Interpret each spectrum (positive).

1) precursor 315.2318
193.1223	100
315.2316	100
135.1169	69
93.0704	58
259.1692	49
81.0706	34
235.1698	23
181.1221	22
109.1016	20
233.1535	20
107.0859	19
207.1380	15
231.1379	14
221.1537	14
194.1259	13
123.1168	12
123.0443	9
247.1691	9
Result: C21H31O2+; most likely C21H30O2 as [M+H]+. No structure assigned. (p = 0.95). Retention time: 34.4 min.
Possible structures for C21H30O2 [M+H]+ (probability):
- delta9-Tetrahydrocannabinol, CCCCCc1cc(O)c2c(c1)OC(C)(C)C1CCC(C)=CC21 0.21
- Cannabidiol, C=C(C)C1CCC(C)=CC1c1c(O)cc(CCCCC)cc1O 0.19
- Isotetrahydrocannabinol, C=C(C)C1CCC2(C)CC1c1c(O)cc(CCCCC)cc1O2 0.04
- C=C(C)C1CCC=C(C)C1c1c(O)cc(CCCCC)cc1O 0.04
- CC=CC1CCC(C)=CC1c1c(O)cc(CCCCC)cc1O 0.04
- other 0.48

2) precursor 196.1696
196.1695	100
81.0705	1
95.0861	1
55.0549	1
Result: Ion formula C12H22NO+; adduct and structure open. (p = 1.00). Retention time: 34.4 min.

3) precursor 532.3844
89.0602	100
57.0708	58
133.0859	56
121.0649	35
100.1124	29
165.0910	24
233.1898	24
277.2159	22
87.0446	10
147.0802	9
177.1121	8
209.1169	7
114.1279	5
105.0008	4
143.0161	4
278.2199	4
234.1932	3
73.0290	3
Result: Ion formula C28H54NO8+; adduct and structure open. (p = 1.00). Retention time: 34.4 min.

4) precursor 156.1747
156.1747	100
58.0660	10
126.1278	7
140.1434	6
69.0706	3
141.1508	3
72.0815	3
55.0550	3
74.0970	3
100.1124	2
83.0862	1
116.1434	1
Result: Ion formula C10H22N+; adduct and structure open. (p = 1.00). Retention time: 34.4 min.
Possible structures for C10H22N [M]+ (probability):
- 1,1,4,4-tetramethylazepan-1-ium, CC1(C)CCC[N+](C)(C)CC1 0.10
- 1,1,2,2,3,3-hexamethylpyrrolidin-1-ium, CC1(C)CC[N+](C)(C)C1(C)C 0.04
- other 0.86

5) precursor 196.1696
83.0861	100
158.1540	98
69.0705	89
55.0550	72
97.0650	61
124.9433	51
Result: Ion formula C12H22NO+; adduct and structure open. (p = 0.99). Retention time: 34.4 min.

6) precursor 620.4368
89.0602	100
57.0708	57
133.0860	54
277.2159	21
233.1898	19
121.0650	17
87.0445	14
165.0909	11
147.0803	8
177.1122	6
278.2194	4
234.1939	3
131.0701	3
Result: C32H62NO10+; most likely C32H58O10 as [M+NH4]+. No structure assigned. (p = 0.97). Retention time: 34.4 min.
Possible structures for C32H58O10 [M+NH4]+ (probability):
- Igepal CA, CC(C)(C)CC(C)(C)c1ccc(OCCOCCOCCOCCOCCOCCOCCOCCOCCO)cc1 0.48
- CCCCCCCCc1ccc(OCCOCCOCCOCCOCCOCCOCCOCCOCCO)cc1 0.10
- other 0.42

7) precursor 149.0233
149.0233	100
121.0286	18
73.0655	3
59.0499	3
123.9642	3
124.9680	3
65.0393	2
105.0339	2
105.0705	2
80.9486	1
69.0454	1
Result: Ion formula C8H5O3+; adduct and structure open. (p = 1.00). Retention time: 34.4 min.

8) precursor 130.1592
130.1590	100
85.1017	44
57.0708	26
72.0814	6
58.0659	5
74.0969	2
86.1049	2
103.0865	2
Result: Ion formula C8H20N+; adduct and structure open. (p = 0.97). Retention time: 34.4 min.

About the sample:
Species named by the depositors: Water
Material: river water passive sampler extract
Method: in-house method, reversed-phase LC-HRMS
Repository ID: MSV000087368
